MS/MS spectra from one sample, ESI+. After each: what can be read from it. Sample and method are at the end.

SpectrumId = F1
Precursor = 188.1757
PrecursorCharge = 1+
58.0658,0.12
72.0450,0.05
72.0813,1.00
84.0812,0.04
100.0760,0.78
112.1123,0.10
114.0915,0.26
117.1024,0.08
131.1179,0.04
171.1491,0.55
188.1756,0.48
Best structure, with high confidence: N8-Acetylspermidine, CC(=O)NCCCCNCCCN (C9H21N3O, [M+H]+). Likely class: Carboximidic acids and derivatives. Confidence 0.95. Observed at 54 s.
Fragment ions: 188.1756 C9H22N3O+ (precursor); 171.1491 C9H19N2O+; 131.1179 C6H15N2O+; 117.1024 C5H13N2O+; 114.0915 C6H12NO+; 112.1123 C7H14N+; 100.0760 C5H10NO+; 72.0813 C4H10N+; 72.0450 C3H6NO+; 58.0658 C3H8N+
Structure candidates for C9H21N3O [M+H]+, most likely first: N8-Acetylspermidine, CC(=O)NCCCCNCCCN, p=0.95; other, p=0.05

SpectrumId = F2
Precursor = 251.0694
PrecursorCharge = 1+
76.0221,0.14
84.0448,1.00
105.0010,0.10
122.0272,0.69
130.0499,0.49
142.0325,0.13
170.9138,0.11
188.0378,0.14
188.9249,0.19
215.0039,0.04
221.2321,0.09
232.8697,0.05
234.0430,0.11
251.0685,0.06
gamma-Glutamylcysteine, C8H14N2O5S, [M+H]+, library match (level 2). SMILES NC(CCC(=O)NC(CS)C(=O)O)C(=O)O. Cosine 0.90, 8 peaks. Observed at 64 s.
Fragment ions: 251.0685 C8H15N2O5S+ (precursor); 234.0430 C8H12NO5S+; 188.0378 C7H10NO3S+; 142.0325 C6H8NOS+; 130.0499 C5H8NO3+; 122.0272 C3H8NO2S+; 105.0010 C3H5O2S+; 84.0448 C4H6NO+; 76.0221 C2H6NS+

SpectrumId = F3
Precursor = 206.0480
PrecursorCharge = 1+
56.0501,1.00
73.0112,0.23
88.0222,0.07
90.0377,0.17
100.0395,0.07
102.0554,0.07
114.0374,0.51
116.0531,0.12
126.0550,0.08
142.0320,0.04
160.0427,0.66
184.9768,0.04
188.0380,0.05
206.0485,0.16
Ion C7H12NO4S+, likely [M+H]+ of C7H11NO4S; structure open. Likely class: Carboxylic acids and derivatives. Confidence 0.98. Observed at 67 s.
Fragment ions: 206.0485 C7H12NO4S+ (precursor); 188.0380 C7H10NO3S+; 160.0427 C6H10NO2S+; 142.0320 C6H8NOS+; 126.0550 C6H8NO2+; 116.0531 C5H10NS+; 114.0374 C5H8NS+; 102.0554 C4H8NO2+; 100.0395 C4H6NO2+; 90.0377 C3H8NS+; 88.0222 C3H6NS+; 73.0112 C3H5S+; 56.0501 C3H6N+
Structure candidates for C7H11NO4S [M+H]+, most likely first: CC1(C(=O)O)NC(C(=O)O)CCS1 (in silico), p=0.16; 1,4-thiazepane-3,5-dicarboxylic acid, O=C(O)C1CCSCC(C(=O)O)N1, p=0.16; 2-ethyl-1,3-thiazolidine-2,4-dicarboxylic acid, CCC1(C(=O)O)NC(C(=O)O)CS1, p=0.04; other, p=0.64

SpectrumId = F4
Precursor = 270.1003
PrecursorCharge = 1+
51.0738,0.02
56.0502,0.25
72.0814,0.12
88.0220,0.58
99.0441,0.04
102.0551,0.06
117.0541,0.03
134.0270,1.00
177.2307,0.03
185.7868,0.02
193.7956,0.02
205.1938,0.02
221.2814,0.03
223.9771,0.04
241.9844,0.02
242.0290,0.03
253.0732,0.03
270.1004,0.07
Ion C9H20NO6S+, likely [M+H]+ of C9H19NO6S; structure open. Confidence 0.98. Observed at 60 s.
Fragment ions: 270.1004 C9H20NO6S+ (precursor); 134.0270 C4H8NO2S+; 102.0551 C4H8NO2+; 99.0441 C5H7O2+; 88.0220 C3H6NS+; 72.0814 C4H10N+; 56.0502 C3H6N+
Structure candidates for C9H19NO6S [M+H]+, most likely first: NC(CCSCC(O)C(O)C(O)CO)C(=O)O (in silico), p=0.18; other, p=0.82

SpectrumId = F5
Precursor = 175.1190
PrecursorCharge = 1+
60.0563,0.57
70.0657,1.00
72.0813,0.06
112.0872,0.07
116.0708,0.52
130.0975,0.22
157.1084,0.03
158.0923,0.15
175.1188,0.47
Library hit: Arginine; C6H14N4O2; [M+H]+; C(CCN=C(N)N)C(N)C(=O)O. Stereochemistry is not determined. Observed at 49 s.
Fragment ions: 175.1188 C6H15N4O2+ (precursor); 158.0923 C6H12N3O2+; 157.1084 C6H13N4O+; 130.0975 C5H12N3O+; 116.0708 C5H10NO2+; 112.0872 C5H10N3+; 72.0813 C4H10N+; 70.0657 C4H8N+

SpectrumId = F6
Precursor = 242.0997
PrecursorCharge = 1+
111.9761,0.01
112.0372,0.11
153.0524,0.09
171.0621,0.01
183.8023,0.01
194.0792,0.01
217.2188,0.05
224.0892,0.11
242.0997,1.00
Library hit: pantothenic acid; C9H17NO5; [M+Na]+; CC(C)(CO)C(O)C(=O)NCCC(=O)O. Stereochemistry is not determined. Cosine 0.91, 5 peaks. Observed at 103 s.
Fragment ions: 242.0997 C9H17NNaO5+ (precursor); 224.0892 C9H15NNaO4+; 194.0792 C8H13NNaO3+; 171.0621 C6H12NaO4+; 153.0524 C6H10NaO3+; 112.0372 C3H7NNaO2+

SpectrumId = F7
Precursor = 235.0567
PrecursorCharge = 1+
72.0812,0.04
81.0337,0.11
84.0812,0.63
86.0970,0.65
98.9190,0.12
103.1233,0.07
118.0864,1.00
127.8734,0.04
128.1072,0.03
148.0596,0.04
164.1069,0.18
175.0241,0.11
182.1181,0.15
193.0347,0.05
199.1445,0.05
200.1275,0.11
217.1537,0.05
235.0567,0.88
Ion formula C6H13KN4NaO2+; adduct and structure open. Another ion of the same compound would help confirm this. Confidence 0.97. Observed at 55 s.
Fragment ions: 235.0567 C6H13KN4NaO2+ (precursor); 193.0347 C5H11KN2NaO2+; 175.0241 C5H9KN2NaO+; 118.0864 C5H12NO2+; 86.0970 C5H12N+; 84.0812 C5H10N+; 72.0812 C4H10N+

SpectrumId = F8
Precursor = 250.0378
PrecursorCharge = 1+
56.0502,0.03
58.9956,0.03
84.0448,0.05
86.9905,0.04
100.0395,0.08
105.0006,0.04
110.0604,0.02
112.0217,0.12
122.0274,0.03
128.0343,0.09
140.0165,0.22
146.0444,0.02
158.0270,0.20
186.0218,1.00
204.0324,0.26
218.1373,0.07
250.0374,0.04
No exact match. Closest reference: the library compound, O=C(O)CCC(NC(CS)C(=O)O)C(=O)O ([M+H]+ 252.0536), shifted by -2.0157 (-H2). Ion C8H12NO6S+, neutral C8H11NO6S. Reads as two fewer hydrogens (one more ring or double bond). The link is tentative. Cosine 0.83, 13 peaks. Observed at 76 s.
Fragment ions: 250.0374 C8H12NO6S+ (precursor); 204.0324 C7H10NO4S+; 186.0218 C7H8NO3S+; 158.0270 C6H8NO2S+; 146.0444 C5H8NO4+; 140.0165 C6H6NOS+; 128.0343 C5H6NO3+; 122.0274 C3H8NO2S+; 112.0217 C5H6NS+; 105.0006 C3H5O2S+; 100.0395 C4H6NO2+; 86.9905 C3H3OS+; 84.0448 C4H6NO+; 58.9956 C2H3S+

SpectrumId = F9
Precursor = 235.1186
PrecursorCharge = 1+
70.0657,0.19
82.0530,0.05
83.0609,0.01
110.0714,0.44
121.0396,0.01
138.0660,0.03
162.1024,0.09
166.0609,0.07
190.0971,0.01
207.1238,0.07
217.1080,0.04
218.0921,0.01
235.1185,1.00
Ion formula C11H15N4O2+; adduct and structure open. Likely class: Carboxylic acids and derivatives. Confidence 1.00. Observed at 70 s.
Fragment ions: 235.1185 C11H15N4O2+ (precursor); 217.1080 C11H13N4O+; 207.1238 C10H15N4O+; 166.0609 C7H8N3O2+; 162.1024 C9H12N3+; 138.0660 C6H8N3O+; 110.0714 C5H8N3+; 70.0657 C4H8N+

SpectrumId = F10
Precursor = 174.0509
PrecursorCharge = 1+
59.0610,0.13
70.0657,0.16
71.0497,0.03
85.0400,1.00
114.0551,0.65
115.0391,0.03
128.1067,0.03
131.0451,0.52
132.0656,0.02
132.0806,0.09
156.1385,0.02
Ion C5H8N3O4+, likely [M+H]+ of C5H7N3O4; structure open. Confidence 0.76. Observed at 63 s.
Fragment ions: 131.0451 C4H7N2O3+; 85.0400 C3H5N2O+; 70.0657 C4H8N+; 59.0610 C2H7N2+
Structure candidates for C5H7N3O4 [M+H]+, most likely first: NC(=O)N1C(=O)NCC1C(=O)O (in silico), p=0.20; other, p=0.80

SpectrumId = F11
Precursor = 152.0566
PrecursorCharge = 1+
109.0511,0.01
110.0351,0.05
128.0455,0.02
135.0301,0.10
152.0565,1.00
Ion formula C5H6N5O+; adduct and structure open. Confidence 1.00. Observed at 74 s.
Fragment ions: 152.0565 C5H6N5O+ (precursor); 135.0301 C5H3N4O+; 110.0351 C4H4N3O+; 109.0511 C4H5N4+

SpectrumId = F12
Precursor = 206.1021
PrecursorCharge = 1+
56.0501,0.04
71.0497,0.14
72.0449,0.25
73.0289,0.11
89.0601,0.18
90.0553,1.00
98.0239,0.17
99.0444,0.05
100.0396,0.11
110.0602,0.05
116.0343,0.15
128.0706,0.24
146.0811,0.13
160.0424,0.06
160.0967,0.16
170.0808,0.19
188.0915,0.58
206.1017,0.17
Ion C8H16NO5+, likely [M+H]+ of C8H15NO5; structure open. Confidence 1.00. Observed at 73 s.
Fragment ions: 206.1017 C8H16NO5+ (precursor); 188.0915 C8H14NO4+; 170.0808 C8H12NO3+; 160.0967 C7H14NO3+; 146.0811 C6H12NO3+; 128.0706 C6H10NO2+; 116.0343 C4H6NO3+; 110.0602 C6H8NO+; 100.0396 C4H6NO2+; 99.0444 C5H7O2+; 98.0239 C4H4NO2+; 90.0553 C3H8NO2+; 89.0601 C4H9O2+; 73.0289 C3H5O2+; 72.0449 C3H6NO+; 71.0497 C4H7O+; 56.0501 C3H6N+
Structure candidates for C8H15NO5 [M+H]+, most likely first: 3-[(2,3-dihydroxy-3-methylbutanoyl)amino]propanoic acid, CC(C)(O)C(O)C(=O)NCCC(=O)O, p=0.12; 3-[(2,4-dihydroxy-3-methylbutanoyl)amino]propanoic acid, CC(CO)C(O)C(=O)NCCC(=O)O, p=0.05; other, p=0.83

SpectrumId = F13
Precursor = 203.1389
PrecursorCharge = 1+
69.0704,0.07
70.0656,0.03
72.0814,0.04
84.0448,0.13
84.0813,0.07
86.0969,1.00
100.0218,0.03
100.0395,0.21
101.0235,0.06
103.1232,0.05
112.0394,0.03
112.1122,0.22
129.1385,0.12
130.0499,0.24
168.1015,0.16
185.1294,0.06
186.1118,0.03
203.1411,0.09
Ion C9H19N2O3+, likely [M+H]+ of C9H18N2O3; structure open. Confidence 0.95. Observed at 72 s.
Fragment ions: 203.1411 C9H19N2O3+ (precursor); 185.1294 C9H17N2O2+; 168.1015 C9H14NO2+; 130.0499 C5H8NO3+; 129.1385 C7H17N2+; 112.1122 C7H14N+; 103.1232 C5H15N2+; 101.0235 C4H5O3+; 100.0395 C4H6NO2+; 86.0969 C5H12N+; 84.0813 C5H10N+; 84.0448 C4H6NO+; 69.0704 C5H9+
Structure candidates for C9H18N2O3 [M+H]+, most likely first: 4-(5-aminopentylamino)-4-oxobutanoic acid, NCCCCCNC(=O)CCC(=O)O (in silico), p=0.19; other, p=0.81

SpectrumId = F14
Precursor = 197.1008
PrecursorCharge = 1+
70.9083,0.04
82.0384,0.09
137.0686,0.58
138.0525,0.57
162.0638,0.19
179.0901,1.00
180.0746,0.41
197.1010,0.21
[M+Na]+ of Arginine (C6H14N4O2); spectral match. NC(N)=NCCCC(N)C(=O)O Regioisomers cannot be ruled out by MS2. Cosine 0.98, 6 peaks. Observed at 52 s.
Fragment ions: 197.1010 C6H14N4NaO2+ (precursor); 180.0746 C6H11N3NaO2+; 179.0901 C6H12N4NaO+; 138.0525 C5H9NNaO2+; 137.0686 C5H10N2NaO+

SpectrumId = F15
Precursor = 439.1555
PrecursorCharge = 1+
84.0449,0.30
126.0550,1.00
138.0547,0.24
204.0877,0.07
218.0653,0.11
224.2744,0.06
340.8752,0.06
Ion C16H27N2O12+, likely [M+H]+ of C16H26N2O12; structure open. Likely class: Organooxygen compounds. Confidence 0.98. Observed at 65 s.
Fragment ions: 218.0653 C8H12NO6+; 204.0877 C8H14NO5+; 138.0547 C7H8NO2+; 126.0550 C6H8NO2+; 84.0449 C4H6NO+

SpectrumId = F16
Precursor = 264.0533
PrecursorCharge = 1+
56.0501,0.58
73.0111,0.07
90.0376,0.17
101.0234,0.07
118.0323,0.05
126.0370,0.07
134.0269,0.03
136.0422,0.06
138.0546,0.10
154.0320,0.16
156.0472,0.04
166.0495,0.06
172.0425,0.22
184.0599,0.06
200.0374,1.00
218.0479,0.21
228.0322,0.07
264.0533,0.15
Ion C9H14NO6S+, likely [M+H]+ of C9H13NO6S; structure open. Confidence 0.98. Observed at 67 s.
Fragment ions: 264.0533 C9H14NO6S+ (precursor); 228.0322 C9H10NO4S+; 218.0479 C8H12NO4S+; 200.0374 C8H10NO3S+; 184.0599 C8H10NO4+; 172.0425 C7H10NO2S+; 166.0495 C8H8NO3+; 154.0320 C7H8NOS+; 138.0546 C7H8NO2+; 136.0422 C4H10NO2S+; 126.0370 C6H8NS+; 118.0323 C4H8NOS+; 101.0234 C4H5O3+; 90.0376 C3H8NS+; 73.0111 C3H5S+; 56.0501 C3H6N+
Structure candidates for C9H13NO6S [M+H]+, most likely first: O=C(CCC(=O)C(=O)O)NC(CCS)C(=O)O (in silico), p=0.16; O=C(O)CCC(=O)C(=O)NC(CCS)C(=O)O (in silico), p=0.04; other, p=0.80

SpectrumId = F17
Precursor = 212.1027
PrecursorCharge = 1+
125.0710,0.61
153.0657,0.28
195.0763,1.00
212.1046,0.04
Ion formula C9H14N3O3+; adduct and structure open. Confidence 1.00. Observed at 73 s.
Fragment ions: 212.1046 C9H14N3O3+ (precursor); 195.0763 C9H11N2O3+; 153.0657 C7H9N2O2+; 125.0710 C6H9N2O+

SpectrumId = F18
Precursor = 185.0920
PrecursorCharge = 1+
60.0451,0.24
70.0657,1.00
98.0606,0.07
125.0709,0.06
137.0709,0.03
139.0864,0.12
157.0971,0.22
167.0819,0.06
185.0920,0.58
Ion formula C8H13N2O3+; adduct and structure open. Confidence 1.00. Observed at 75 s.
Fragment ions: 185.0920 C8H13N2O3+ (precursor); 167.0819 C8H11N2O2+; 157.0971 C7H13N2O2+; 139.0864 C7H11N2O+; 125.0709 C6H9N2O+; 98.0606 C5H8NO+; 70.0657 C4H8N+; 60.0451 C2H6NO+
Structure candidates for C8H12N2O3 [M+H]+, most likely first: O=C1NC(CO)C(=O)N2CCCC12, p=0.47; other, p=0.53

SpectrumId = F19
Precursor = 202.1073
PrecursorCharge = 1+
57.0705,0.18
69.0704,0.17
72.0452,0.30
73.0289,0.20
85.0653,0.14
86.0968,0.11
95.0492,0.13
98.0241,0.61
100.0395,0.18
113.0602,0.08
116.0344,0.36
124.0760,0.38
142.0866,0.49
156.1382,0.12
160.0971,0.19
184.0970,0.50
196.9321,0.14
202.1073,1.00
Ion formula C9H16NO4+; adduct and structure open. Confidence 1.00. Observed at 101 s.
Fragment ions: 202.1073 C9H16NO4+ (precursor); 184.0970 C9H14NO3+; 160.0971 C7H14NO3+; 142.0866 C7H12NO2+; 124.0760 C7H10NO+; 116.0344 C4H6NO3+; 113.0602 C6H9O2+; 100.0395 C4H6NO2+; 98.0241 C4H4NO2+; 95.0492 C6H7O+; 86.0968 C5H12N+; 85.0653 C5H9O+; 73.0289 C3H5O2+; 72.0452 C3H6NO+; 69.0704 C5H9+; 57.0705 C4H9+

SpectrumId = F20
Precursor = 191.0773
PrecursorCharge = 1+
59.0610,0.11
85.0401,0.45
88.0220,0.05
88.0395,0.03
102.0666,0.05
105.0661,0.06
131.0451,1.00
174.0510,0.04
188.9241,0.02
Ion C5H11N4O4+, likely [M+H]+ of C5H10N4O4; structure open. Confidence 0.94. Observed at 63 s.
Fragment ions: 174.0510 C5H8N3O4+; 131.0451 C4H7N2O3+; 105.0661 C3H9N2O2+; 102.0666 C3H8N3O+; 85.0401 C3H5N2O+; 59.0610 C2H7N2+
Structure candidates for C5H10N4O4 [M+H]+, most likely first: 2,3-bis(carbamoylamino)propanoic acid, NC(=O)NCC(NC(N)=O)C(=O)O (in silico), p=0.11; NC(=O)NC(=O)NCC(N)C(=O)O (in silico), p=0.09; other, p=0.80

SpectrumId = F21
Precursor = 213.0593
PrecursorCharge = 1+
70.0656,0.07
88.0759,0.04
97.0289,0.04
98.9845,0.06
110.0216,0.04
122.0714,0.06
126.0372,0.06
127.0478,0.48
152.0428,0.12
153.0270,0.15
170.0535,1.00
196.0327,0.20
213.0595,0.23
Ion C5H10N4NaO4+, likely [M+Na]+ of C5H10N4O4; structure open. Likely class: Carboxylic acids and derivatives. Confidence 0.99. Observed at 59 s.
Fragment ions: 213.0595 C5H10N4NaO4+ (precursor); 196.0327 C5H7N3NaO4+; 170.0535 C4H9N3NaO3+; 153.0270 C4H6N2NaO3+; 152.0428 C4H7N3NaO2+; 127.0478 C3H8N2NaO2+; 110.0216 C3H5NNaO2+; 70.0656 C4H8N+
Structure candidates for C5H10N4O4 [M+Na]+, most likely first: 2,3-bis(carbamoylamino)propanoic acid, NC(=O)NCC(NC(N)=O)C(=O)O (in silico), p=0.15; NC(=O)N(CC(N)C(=O)O)C(N)=O (in silico), p=0.07; other, p=0.78

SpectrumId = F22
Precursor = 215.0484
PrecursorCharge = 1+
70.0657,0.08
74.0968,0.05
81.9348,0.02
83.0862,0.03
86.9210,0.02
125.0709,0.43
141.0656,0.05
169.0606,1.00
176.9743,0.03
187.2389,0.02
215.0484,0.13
Best ion formula, uncertain: C8H11N2O3S+. Confidence 0.80. Observed at 91 s.
Fragment ions: 215.0484 C8H11N2O3S+ (precursor); 169.0606 C7H9N2O3+; 141.0656 C6H9N2O2+; 125.0709 C6H9N2O+; 70.0657 C4H8N+

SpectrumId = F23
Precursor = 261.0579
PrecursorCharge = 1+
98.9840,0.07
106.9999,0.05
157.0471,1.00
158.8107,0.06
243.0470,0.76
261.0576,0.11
Ion formula C8H14NaO8+; adduct and structure open. Confidence 0.94. Observed at 62 s.
Fragment ions: 261.0576 C8H14NaO8+ (precursor); 243.0470 C8H12NaO7+; 157.0471 C5H10NaO4+

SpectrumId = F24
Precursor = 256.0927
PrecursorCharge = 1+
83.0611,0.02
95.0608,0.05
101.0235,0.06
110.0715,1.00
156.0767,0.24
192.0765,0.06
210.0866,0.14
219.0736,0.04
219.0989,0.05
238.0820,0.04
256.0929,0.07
Ion C10H14N3O5+, likely [M+H]+ of C10H13N3O5; structure open. Confidence 0.99. Observed at 61 s.
Fragment ions: 256.0929 C10H14N3O5+ (precursor); 238.0820 C10H12N3O4+; 210.0866 C9H12N3O3+; 192.0765 C9H10N3O2+; 156.0767 C6H10N3O2+; 110.0715 C5H8N3+; 101.0235 C4H5O3+; 95.0608 C5H7N2+
Structure candidates for C10H13N3O5 [M+H]+, most likely first: O=C(O)CCC(=O)NC(Cc1cnc[nH]1)C(=O)O (in silico), p=0.10; other, p=0.90

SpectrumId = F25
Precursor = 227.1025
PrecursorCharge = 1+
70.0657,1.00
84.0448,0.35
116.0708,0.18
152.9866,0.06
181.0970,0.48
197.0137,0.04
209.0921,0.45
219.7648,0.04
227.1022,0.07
Level 2: PyroGlu-Pro | C10H14N2O4 | [M+H]+ | O=C1CCC(C(=O)N2CCCC2C(=O)O)N1. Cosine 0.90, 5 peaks. Observed at 103 s.
Fragment ions: 227.1022 C10H15N2O4+ (precursor); 209.0921 C10H13N2O3+; 181.0970 C9H13N2O2+; 116.0708 C5H10NO2+; 84.0448 C4H6NO+; 70.0657 C4H8N+ pyrrolinium (proline/pyrrolidine immonium)

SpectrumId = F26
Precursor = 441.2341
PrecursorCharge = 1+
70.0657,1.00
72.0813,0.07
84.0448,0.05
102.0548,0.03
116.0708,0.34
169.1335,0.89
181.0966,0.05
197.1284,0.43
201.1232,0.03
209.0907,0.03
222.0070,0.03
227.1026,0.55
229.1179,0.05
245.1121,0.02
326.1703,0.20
Ion C20H33N4O7+, likely [M+H]+ of C20H32N4O7; structure open. Confidence 0.99. Observed at 96 s.
Fragment ions: 229.1179 C10H17N2O4+; 227.1026 C10H15N2O4+; 197.1284 C10H17N2O2+; 181.0966 C9H13N2O2+; 169.1335 C9H17N2O+; 116.0708 C5H10NO2+; 84.0448 C4H6NO+; 72.0813 C4H10N+; 70.0657 C4H8N+
Structure candidates for C20H32N4O7 [M+H]+, most likely first: CC(C)C(NC(=O)C1CCCN1)C(=O)NC(CCC(=O)O)C(=O)N1CCCC1C(=O)O (in silico), p=0.22; other, p=0.78

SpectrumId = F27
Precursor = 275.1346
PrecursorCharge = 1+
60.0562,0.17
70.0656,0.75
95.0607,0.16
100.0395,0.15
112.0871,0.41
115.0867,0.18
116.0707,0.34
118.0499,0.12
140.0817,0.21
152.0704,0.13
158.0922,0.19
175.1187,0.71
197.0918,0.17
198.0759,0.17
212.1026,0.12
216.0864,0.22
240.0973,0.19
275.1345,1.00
Tentative: 5-carbamimidamido-2-(3-carboxypropanoylamino)pentanoic acid (C10H18N4O5, [M+H]+), N=C(N)NCCCC(NC(=O)CCC(=O)O)C(=O)O, or a close isomer. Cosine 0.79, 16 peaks. Observed at 70 s.
Fragment ions: 275.1345 C10H19N4O5+ (precursor); 240.0973 C10H14N3O4+; 216.0864 C9H14NO5+; 212.1026 C9H14N3O3+; 198.0759 C9H12NO4+; 197.0918 C9H13N2O3+; 175.1187 C6H15N4O2+; 158.0922 C6H12N3O2+; 140.0817 C6H10N3O+; 116.0707 C5H10NO2+; 112.0871 C5H10N3+; 95.0607 C5H7N2+; 70.0656 C4H8N+

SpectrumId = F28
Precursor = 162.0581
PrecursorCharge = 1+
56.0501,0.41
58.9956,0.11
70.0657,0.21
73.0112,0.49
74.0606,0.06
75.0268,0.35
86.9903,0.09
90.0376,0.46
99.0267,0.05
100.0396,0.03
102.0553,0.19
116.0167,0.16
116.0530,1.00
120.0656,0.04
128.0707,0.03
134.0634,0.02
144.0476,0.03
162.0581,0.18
Ion formula C6H12NO2S+; adduct and structure open. Confidence 0.99. Observed at 71 s.
Fragment ions: 162.0581 C6H12NO2S+ (precursor); 116.0530 C5H10NS+; 116.0167 C4H6NOS+; 102.0553 C4H8NO2+; 99.0267 C5H7S+; 90.0376 C3H8NS+; 86.9903 C3H3OS+; 75.0268 C3H7S+; 74.0606 C3H8NO+; 73.0112 C3H5S+; 70.0657 C4H8N+; 58.9956 C2H3S+; 56.0501 C3H6N+
Structure candidates for C6H11NO2S [M+H]+, most likely first: 2-methyl-1,3-thiazinane-4-carboxylic acid, CC1NC(C(=O)O)CCS1, p=0.07; 2-(ethenylamino)-4-sulfanylbutanoic acid, C=CNC(CCS)C(=O)O, p=0.06; O=C1SCCC1NCCO (in silico), p=0.05; other, p=0.82

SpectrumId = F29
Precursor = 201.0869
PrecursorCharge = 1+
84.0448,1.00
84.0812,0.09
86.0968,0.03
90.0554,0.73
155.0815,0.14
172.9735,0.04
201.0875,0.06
Ion formula C8H13N2O4+; adduct and structure open. Confidence 1.00. Observed at 75 s.
Fragment ions: 201.0875 C8H13N2O4+ (precursor); 155.0815 C7H11N2O2+; 90.0554 C3H8NO2+; 84.0812 C5H10N+; 84.0448 C4H6NO+

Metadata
Species: Escherichia coli
Acquired on: Q Exactive HF
Preparation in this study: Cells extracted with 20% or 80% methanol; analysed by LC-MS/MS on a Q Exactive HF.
This injection: extract: 20% methanol; strain: BW25113; genotype: cutA knockout
Dataset: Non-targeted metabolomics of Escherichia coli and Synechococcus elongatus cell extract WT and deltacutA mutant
